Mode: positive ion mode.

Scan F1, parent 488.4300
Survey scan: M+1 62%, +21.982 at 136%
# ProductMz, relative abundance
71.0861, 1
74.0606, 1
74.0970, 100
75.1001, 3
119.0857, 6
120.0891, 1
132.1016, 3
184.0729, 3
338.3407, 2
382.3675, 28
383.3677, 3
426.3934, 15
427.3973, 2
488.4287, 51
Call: No confident match or formula. Eluted at 13.6 min. Energy setting: 30.

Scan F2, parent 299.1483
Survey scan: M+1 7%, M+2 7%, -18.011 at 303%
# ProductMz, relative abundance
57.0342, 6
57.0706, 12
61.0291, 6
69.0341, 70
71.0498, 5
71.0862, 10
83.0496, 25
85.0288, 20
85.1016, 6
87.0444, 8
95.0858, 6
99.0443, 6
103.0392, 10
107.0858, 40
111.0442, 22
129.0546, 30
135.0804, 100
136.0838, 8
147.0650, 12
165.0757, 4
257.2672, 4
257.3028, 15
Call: C15H23O6+; most likely C15H22O6 as [M+H]+. No structure assigned. Estimated probability 0.96. Eluted at 13.6 min. Energy setting: 30.
Annotated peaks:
- 57.0342 = C3H5O+
- 57.0706 = C4H9+
- 61.0291 = C2H5O2+
- 69.0341 = C4H5O+
- 71.0498 = C4H7O+
- 71.0862 = C5H11+
- 83.0496 = C5H7O+
- 85.0288 = C4H5O2+
- 85.1016 = C6H13+
- 87.0444 = C4H7O2+
- 95.0858 = C7H11+
- 99.0443 = C5H7O2+
- 103.0392 = C4H7O3+
- 107.0858 = C8H11+
- 111.0442 = C6H7O2+
- 129.0546 = C6H9O3+
- 135.0804 = C9H11O+
- 147.0650 = C6H11O4+
Chance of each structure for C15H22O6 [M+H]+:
- Cc1ccc(C2OCC(O)C(C(O)C(O)CO)O2)cc1C, p=0.14
- Cc1ccc(C2OC(CO)C(O)C(C(O)CO)O2)cc1C, p=0.11
- Cc1ccc(C2OCC(O)C(C(O)C(O)CO)O2)c(C)c1, p=0.05
- something else, p=0.70

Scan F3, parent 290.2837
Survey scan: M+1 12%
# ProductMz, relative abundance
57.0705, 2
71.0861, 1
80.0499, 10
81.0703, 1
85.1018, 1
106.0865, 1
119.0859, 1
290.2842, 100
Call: The ion is C20H36N+. Estimated probability 1.00. Eluted at 13.6 min. Energy setting: 30.
Annotated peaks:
- 57.0705 = C4H9+
- 71.0861 = C5H11+
- 80.0499 = C5H6N+
- 81.0703 = C6H9+
- 85.1018 = C6H13+
- 119.0859 = C9H11+
- 290.2842 = C20H36N+ (precursor)

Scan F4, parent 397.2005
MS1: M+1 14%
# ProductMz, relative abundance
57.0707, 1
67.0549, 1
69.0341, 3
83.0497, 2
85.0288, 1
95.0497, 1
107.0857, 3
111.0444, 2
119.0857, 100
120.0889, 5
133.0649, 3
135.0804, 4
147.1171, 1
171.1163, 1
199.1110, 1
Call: The ion is C24H29O5+. Estimated probability 0.96. Eluted at 13.6 min. Energy setting: 30.
Annotated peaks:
- 119.0857 = C9H11+

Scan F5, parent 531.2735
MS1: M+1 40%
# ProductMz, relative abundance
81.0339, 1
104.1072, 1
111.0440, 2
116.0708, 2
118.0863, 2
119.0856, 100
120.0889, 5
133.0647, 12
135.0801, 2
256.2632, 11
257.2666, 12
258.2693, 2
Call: No confident match or formula. Eluted at 13.6 min. Energy setting: 30.

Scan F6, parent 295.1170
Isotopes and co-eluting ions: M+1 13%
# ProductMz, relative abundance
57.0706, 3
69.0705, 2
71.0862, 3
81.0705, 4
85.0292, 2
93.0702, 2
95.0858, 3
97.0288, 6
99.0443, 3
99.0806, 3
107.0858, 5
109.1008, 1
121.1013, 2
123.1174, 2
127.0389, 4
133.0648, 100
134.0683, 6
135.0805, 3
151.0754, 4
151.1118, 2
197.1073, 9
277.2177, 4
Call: The ion is C15H19O6+. Estimated probability 1.00. Eluted at 13.6 min. Energy setting: 30.
Annotated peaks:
- 97.0288 = C5H5O2+
- 107.0858 = C8H11+
- 133.0648 = C9H9O+
- 151.0754 = C9H11O2+

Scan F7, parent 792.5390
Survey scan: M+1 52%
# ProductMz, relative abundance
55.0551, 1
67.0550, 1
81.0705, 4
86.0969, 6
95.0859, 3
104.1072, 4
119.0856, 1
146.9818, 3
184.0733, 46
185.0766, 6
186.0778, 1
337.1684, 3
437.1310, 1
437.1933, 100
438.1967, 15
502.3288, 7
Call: Not annotated. Eluted at 13.6 min. Energy setting: 30.

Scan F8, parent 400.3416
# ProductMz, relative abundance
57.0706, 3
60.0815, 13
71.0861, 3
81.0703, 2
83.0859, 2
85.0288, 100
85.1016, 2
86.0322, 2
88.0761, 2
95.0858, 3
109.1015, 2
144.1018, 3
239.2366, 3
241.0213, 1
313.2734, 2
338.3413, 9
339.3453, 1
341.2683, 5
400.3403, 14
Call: The ion is C23H46NO4+. Estimated probability 1.00. Eluted at 13.6 min. Energy setting: 30.
Annotated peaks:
- 60.0815 = C3H10N+
- 85.0288 = C4H5O2+
- 338.3413 = C22H44NO+ (CH2O3 lost)
- 341.2683 = C20H37O4+ (C3H9N lost)
- 400.3403 = C23H46NO4+ (precursor)

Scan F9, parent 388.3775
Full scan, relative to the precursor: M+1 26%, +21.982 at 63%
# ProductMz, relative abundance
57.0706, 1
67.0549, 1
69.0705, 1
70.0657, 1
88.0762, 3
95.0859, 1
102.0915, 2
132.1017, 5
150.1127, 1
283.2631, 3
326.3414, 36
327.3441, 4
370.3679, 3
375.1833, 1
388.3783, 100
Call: C23H50NO3+; most likely C23H49NO3 as [M+H]+. No structure assigned. Estimated probability 0.86. Eluted at 13.6 min. Energy setting: 30.
Annotated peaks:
- 88.0762 = C4H10NO+
- 102.0915 = C5H12NO+
- 132.1017 = C6H14NO2+
- 326.3414 = C21H44NO+ (C2H6O2 lost)
- 370.3679 = C23H48NO2+ (H2O lost)
- 388.3783 = C23H50NO3+ (precursor)
Chance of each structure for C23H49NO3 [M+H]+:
- CCCCCCCCCCCCCCCCCN(CCO)CCOCCO (in silico), p=0.20
- something else, p=0.80

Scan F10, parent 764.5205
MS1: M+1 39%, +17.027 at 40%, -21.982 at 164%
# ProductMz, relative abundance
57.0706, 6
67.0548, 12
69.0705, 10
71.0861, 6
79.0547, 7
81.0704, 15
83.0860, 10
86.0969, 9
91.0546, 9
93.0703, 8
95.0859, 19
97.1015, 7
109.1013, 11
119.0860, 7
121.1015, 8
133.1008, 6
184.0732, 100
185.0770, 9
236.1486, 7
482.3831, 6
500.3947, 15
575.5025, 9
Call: The ion is C43H75NO8P+. Class: Glycerophospholipids. Estimated probability 1.00. Eluted at 13.6 min. Energy setting: 30.
Annotated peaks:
- 57.0706 = C4H9+
- 67.0548 = C5H7+
- 69.0705 = C5H9+
- 71.0861 = C5H11+
- 79.0547 = C6H7+
- 81.0704 = C6H9+
- 83.0860 = C6H11+
- 86.0969 = C5H12N+
- 91.0546 = C7H7+
- 93.0703 = C7H9+
- 95.0859 = C7H11+
- 97.1015 = C7H13+
- 109.1013 = C8H13+
- 119.0860 = C9H11+
- 121.1015 = C9H13+
- 133.1008 = C10H13+
- 184.0732 = C5H15NO4P+
- 482.3831 = C28H52NO5+
- 575.5025 = C37H67O4+

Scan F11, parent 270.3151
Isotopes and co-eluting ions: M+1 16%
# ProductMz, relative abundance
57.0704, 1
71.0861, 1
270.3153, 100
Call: The ion is C18H40N+. Estimated probability 1.00. Eluted at 13.6 min. Energy setting: 30.
Annotated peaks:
- 57.0704 = C4H9+
- 71.0861 = C5H11+
- 270.3153 = C18H40N+ (precursor)

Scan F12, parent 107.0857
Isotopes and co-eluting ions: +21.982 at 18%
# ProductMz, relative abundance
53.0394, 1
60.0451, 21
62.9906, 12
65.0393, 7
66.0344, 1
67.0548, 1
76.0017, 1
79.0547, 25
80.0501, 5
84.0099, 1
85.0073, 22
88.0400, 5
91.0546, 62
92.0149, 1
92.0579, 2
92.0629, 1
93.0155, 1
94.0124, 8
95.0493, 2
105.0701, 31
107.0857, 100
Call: The ion is C8H11+. Estimated probability 0.94. Eluted at 13.6 min. Energy setting: 30.
Annotated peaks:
- 65.0393 = C5H5+ (C3H6 lost)
- 79.0547 = C6H7+ (C2H4 lost)
- 91.0546 = C7H7+ (CH4 lost)
- 107.0857 = C8H11+ (precursor)

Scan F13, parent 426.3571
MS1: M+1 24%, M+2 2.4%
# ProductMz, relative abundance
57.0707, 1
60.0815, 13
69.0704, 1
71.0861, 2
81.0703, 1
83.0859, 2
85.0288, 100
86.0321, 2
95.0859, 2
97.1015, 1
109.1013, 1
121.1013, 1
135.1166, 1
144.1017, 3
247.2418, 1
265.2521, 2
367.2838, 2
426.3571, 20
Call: The ion is C25H48NO4+. Estimated probability 1.00. Eluted at 13.7 min. Energy setting: 30.
Annotated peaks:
- 60.0815 = C3H10N+
- 85.0288 = C4H5O2+
- 426.3571 = C25H48NO4+ (precursor)

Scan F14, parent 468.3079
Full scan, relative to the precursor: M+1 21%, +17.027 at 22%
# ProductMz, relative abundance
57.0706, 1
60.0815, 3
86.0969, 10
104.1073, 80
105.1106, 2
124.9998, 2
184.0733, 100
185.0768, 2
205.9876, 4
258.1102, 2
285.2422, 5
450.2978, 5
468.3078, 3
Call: [M+H]+ of LPC 14:0, C22H46NO7P (rule-based lipid annotation). The spectrum gives chain length, not branching or attachment site. Eluted at 13.7 min. Energy setting: 30.
Annotated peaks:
- 86.0969 = C5H12N+
- 104.1073 = C5H14NO+
- 184.0733 = C5H15NO4P+
- 285.2422 = C17H33O3+
- 450.2978 = C22H45NO6P+ (H2O lost)
- 468.3078 = C22H47NO7P+ (precursor)

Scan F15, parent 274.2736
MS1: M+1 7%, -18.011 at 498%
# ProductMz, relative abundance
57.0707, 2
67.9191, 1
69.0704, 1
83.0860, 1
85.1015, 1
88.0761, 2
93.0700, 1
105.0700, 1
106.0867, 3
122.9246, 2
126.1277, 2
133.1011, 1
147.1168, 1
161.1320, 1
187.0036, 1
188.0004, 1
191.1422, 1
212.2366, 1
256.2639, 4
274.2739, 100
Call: The ion is C16H36NO2+. Estimated probability 1.00. Eluted at 13.7 min. Energy setting: 30.
Annotated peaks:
- 57.0707 = C4H9+
- 69.0704 = C5H9+
- 83.0860 = C6H11+
- 85.1015 = C6H13+
- 93.0700 = C7H9+
- 256.2639 = C16H34NO+ (H2O lost)
- 274.2739 = C16H36NO2+ (precursor)

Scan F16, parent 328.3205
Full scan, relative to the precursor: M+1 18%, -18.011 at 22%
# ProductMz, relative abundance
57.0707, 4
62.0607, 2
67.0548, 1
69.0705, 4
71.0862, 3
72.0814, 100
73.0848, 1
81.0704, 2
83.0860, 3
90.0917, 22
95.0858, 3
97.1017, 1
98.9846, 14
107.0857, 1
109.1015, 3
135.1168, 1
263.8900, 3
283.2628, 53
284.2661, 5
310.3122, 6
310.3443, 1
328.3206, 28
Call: C20H42NO2+; most likely C20H41NO2 as [M+H]+. No structure assigned. Estimated probability 0.98. Eluted at 13.7 min. Energy setting: 30.
Annotated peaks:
- 57.0707 = C4H9+
- 72.0814 = C4H10N+
- 90.0917 = C4H12NO+
- 283.2628 = C18H35O2+ (C2H7N lost)
- 310.3122 = C20H40NO+ (H2O lost)
- 328.3206 = C20H42NO2+ (precursor)
Chance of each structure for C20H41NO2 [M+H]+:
- 2-(dimethylamino)ethyl hexadecanoate, CCCCCCCCCCCCCCCC(=O)OCCN(C)C, p=0.15
- 1-(dimethylamino)ethyl hexadecanoate, CCCCCCCCCCCCCCCC(=O)OC(C)N(C)C, p=0.07
- something else, p=0.78

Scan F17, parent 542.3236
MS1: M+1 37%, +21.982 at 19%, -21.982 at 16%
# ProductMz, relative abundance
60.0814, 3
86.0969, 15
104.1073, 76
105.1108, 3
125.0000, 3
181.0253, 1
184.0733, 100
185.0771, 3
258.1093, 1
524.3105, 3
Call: [M+H]+ of LPC 20:5, C28H48NO7P (rule-based lipid annotation). Eluted at 13.8 min. Energy setting: 30.
Annotated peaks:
- 86.0969 = C5H12N+
- 104.1073 = C5H14NO+
- 184.0733 = C5H15NO4P+

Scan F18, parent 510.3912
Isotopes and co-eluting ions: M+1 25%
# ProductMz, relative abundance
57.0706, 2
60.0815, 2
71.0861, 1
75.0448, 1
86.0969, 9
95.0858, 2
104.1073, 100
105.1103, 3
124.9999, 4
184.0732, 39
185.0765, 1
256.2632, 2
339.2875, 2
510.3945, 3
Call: Lipid LPC O-18:0 (C26H56NO6P, [M+H]+), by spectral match. Eluted at 13.8 min. Energy setting: 30.
Annotated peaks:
- 57.0706 = C4H9+
- 60.0815 = C3H10N+
- 71.0861 = C5H11+
- 75.0448 = C3H7O2+
- 86.0969 = C5H12N+
- 104.1073 = C5H14NO+
- 124.9999 = C2H6O4P+
- 184.0732 = C5H15NO4P+
- 510.3945 = C26H57NO6P+ (precursor)

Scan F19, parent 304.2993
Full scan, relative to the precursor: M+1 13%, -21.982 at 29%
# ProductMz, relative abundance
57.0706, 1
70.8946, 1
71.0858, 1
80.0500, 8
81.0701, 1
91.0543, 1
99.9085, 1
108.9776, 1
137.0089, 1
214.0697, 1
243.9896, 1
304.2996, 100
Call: Cetylpyridinium, CCCCCCCCCCCCCCCC[n+]1ccccc1 or a close isomer (C21H38N, [M]+). Class: Pyridines and derivatives. Estimated probability 0.93. Eluted at 13.8 min. Energy setting: 30.
Annotated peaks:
- 57.0706 = C4H9+
- 71.0858 = C5H11+
- 80.0500 = C5H6N+
- 81.0701 = C6H9+
- 91.0543 = C7H7+
- 304.2996 = C21H38N+ (precursor)
Chance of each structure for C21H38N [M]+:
- Cetylpyridinium, CCCCCCCCCCCCCCCC[n+]1ccccc1, p=0.93
- something else, p=0.07

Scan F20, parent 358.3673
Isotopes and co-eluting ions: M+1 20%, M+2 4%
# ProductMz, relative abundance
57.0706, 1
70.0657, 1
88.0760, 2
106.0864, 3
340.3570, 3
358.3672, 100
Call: The ion is C22H48NO2+. Estimated probability 1.00. Eluted at 13.8 min. Energy setting: 30.
Annotated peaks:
- 57.0706 = C4H9+
- 340.3570 = C22H46NO+ (H2O lost)
- 358.3672 = C22H48NO2+ (precursor)

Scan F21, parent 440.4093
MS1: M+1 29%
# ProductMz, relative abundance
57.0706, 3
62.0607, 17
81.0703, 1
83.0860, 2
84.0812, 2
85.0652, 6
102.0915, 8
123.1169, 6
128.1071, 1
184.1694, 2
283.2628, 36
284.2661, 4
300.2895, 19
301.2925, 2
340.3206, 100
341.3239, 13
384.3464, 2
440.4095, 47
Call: C27H54NO3+; most likely C27H53NO3 as [M+H]+. No structure assigned. Estimated probability 0.98. Eluted at 13.8 min. Energy setting: 30.
Annotated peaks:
- 62.0607 = C2H8NO+
- 85.0652 = C5H9O+
- 102.0915 = C5H12NO+
- 123.1169 = C9H15+
- 283.2628 = C18H35O2+
- 300.2895 = C18H38NO2+
- 340.3206 = C21H42NO2+
- 440.4095 = C27H54NO3+ (precursor)
Chance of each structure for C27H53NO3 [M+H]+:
- CCCCCCCCCCCCCCCC(=O)OCCN1C(C)(C)CC(O)CC1(C)C (in silico), p=0.20
- something else, p=0.80

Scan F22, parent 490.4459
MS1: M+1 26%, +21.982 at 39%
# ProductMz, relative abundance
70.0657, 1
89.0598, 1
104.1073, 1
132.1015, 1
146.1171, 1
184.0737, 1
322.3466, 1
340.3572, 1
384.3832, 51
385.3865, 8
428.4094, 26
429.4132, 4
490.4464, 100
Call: Best ion formula, uncertain: C28H60NO5+. Estimated probability 0.87. Eluted at 13.8 min. Energy setting: 30.
Annotated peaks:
- 384.3832 = C24H50NO2+
- 428.4094 = C26H54NO3+ (C2H6O2 lost)
- 490.4464 = C28H60NO5+ (precursor)

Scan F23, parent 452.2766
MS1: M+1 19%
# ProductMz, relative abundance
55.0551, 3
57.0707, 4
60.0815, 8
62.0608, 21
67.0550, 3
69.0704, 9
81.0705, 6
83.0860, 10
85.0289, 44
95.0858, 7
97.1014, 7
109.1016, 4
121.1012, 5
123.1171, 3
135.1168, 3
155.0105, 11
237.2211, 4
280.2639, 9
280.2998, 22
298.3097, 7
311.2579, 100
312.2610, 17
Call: Fragments are those of a lysophosphatidylethanolamine. Mass fits LPE 16:1, C21H42NO7P, as [M+H]+. Eluted at 13.8 min. Energy setting: 30.
Annotated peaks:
- 62.0608 = C2H8NO+
- 69.0704 = C5H9+
- 81.0705 = C6H9+
- 83.0860 = C6H11+
- 85.0289 = C4H5O2+
- 95.0858 = C7H11+
- 97.1014 = C7H13+
- 121.1012 = C9H13+
- 155.0105 = C3H8O5P+
- 280.2639 = C18H34NO+
- 280.2998 = C19H38N+
- 311.2579 = C19H35O3+

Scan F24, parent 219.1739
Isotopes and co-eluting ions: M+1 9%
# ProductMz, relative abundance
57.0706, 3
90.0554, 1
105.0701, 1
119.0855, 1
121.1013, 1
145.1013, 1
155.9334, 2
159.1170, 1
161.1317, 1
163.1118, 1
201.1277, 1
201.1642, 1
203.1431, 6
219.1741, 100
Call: The ion is C15H23O+. Estimated probability 1.00. Eluted at 13.8 min. Energy setting: 30.
Annotated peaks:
- 57.0706 = C4H9+
- 105.0701 = C8H9+
- 119.0855 = C9H11+
- 121.1013 = C9H13+ (C6H10O lost)
- 145.1013 = C11H13+ (C4H10O lost)
- 159.1170 = C12H15+ (C3H8O lost)
- 163.1118 = C11H15O+ (C4H8 lost)
- 201.1642 = C15H21+ (H2O lost)
- 203.1431 = C14H19O+ (CH4 lost)
- 219.1741 = C15H23O+ (precursor)

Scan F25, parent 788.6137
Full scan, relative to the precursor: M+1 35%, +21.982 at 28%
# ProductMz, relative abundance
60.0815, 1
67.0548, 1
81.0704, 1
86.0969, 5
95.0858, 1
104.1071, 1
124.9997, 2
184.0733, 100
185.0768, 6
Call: Level 3: PC 36:1 | C44H86NO8P | [M+H]+. Eluted at 13.8 min. Energy setting: 30.
Annotated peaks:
- 86.0969 = C5H12N+
- 184.0733 = C5H15NO4P+

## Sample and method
Organism: Mus musculus
MS platform: Thermo Q Exactive Orbitrap
Study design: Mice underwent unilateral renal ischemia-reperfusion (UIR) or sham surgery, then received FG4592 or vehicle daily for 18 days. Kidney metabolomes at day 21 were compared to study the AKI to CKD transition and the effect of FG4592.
Time: day 21 after surgery
Material: kidney
Method: positive mode
Treatment: unilateral ischemia-reperfusion (UIR)
Strain: C57BL/6
Project: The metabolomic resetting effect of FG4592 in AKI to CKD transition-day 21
